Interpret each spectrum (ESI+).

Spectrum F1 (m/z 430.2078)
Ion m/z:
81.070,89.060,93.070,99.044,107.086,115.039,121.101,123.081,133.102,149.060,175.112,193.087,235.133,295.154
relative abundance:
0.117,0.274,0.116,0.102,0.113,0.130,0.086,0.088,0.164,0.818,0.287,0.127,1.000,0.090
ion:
C6H9+,C4H9O2+,C7H9+,C5H7O2+,C8H11+,C5H7O3+,C9H13+,C8H11O+,C10H13+,C9H9O2+,C12H15O+,C11H13O3+,C14H19O3+ (loss of C6H13NO6),C16H23O5+ (loss of C4H9NO4)
ID: Likely formula C20H28O9 ([M+NH4]+, ion C20H32NO9+). Likely class: Benzene and substituted derivatives. Observed at 4.0 min.

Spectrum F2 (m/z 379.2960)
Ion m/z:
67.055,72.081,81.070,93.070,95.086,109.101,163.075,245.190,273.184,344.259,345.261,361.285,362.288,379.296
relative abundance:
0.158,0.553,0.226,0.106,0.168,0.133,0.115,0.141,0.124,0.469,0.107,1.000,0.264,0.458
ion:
C5H7+,C4H10N+,C6H9+,C7H9+,C7H11+,C8H13+,C10H11O2+,C17H25O+ (loss of C5H14N2O2),-,C22H34NO2+ (loss of H2O + NH3),-,C22H37N2O2+ (loss of H2O),-,C22H39N2O3+ precursor
ID: Likely formula C22H38N2O3 ([M+H]+, ion C22H39N2O3+). Observed at 4.0 min.

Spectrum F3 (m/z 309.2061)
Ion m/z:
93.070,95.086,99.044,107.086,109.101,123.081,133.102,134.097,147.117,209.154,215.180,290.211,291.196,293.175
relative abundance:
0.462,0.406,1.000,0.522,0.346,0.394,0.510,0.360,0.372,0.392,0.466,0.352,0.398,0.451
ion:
C7H9+,C7H11+,C5H7O2+,C8H11+,C8H13+,C8H11O+ (loss of C10H18O3),C10H13+ (loss of C8H16O4),-,C11H15+ (loss of C7H14O4),C13H21O2+ (loss of C5H8O2),C16H23+ (loss of C2H6O4),-,C18H27O3+ (loss of H2O),C17H25O4+ (loss of CH4)
ID: The ion is C18H29O4+. Observed at 4.0 min.

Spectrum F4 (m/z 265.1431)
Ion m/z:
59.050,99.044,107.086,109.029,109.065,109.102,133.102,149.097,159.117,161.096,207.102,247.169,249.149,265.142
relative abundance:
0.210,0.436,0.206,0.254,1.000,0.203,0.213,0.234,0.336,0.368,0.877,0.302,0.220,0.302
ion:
C3H7O+,C5H7O2+ (loss of C10H14O2),C8H11+ (loss of C7H10O4),C6H5O2+ (loss of C9H16O2),C7H9O+ (loss of C8H12O3),C8H13+ (loss of C7H8O4),C10H13+ (loss of C5H8O4),C10H13O+ (loss of C5H8O3),C12H15+ (loss of C3H6O4),C11H13O+ (loss of C4H8O3),C12H15O3+ (loss of C3H6O),-,-,C15H21O4+ precursor
ID: Precursor ion composition C15H21O4+; no structure assigned. Observed at 4.1 min.

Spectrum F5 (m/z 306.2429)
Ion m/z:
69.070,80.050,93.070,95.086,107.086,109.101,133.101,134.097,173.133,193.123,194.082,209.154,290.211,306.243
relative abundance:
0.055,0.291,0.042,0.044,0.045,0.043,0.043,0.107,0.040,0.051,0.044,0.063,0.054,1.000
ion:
C5H9+,C5H6N+,C7H9+,C7H11+,C8H11+ (loss of C11H21NO2),C8H13+ (loss of C11H19NO2),C10H13+ (loss of C9H19NO2),C9H12N+ (loss of C10H20O2),C13H17+ (loss of C6H15NO2),C12H17O2+ (loss of C7H15N),-,C13H21O2+ (loss of C6H11N),C18H28NO2+ (loss of CH4),C19H32NO2+ precursor
ID: The ion is C19H32NO2+. Observed at 4.0 min.

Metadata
Organism: Homo sapiens
Instrument: Q Exactive
Study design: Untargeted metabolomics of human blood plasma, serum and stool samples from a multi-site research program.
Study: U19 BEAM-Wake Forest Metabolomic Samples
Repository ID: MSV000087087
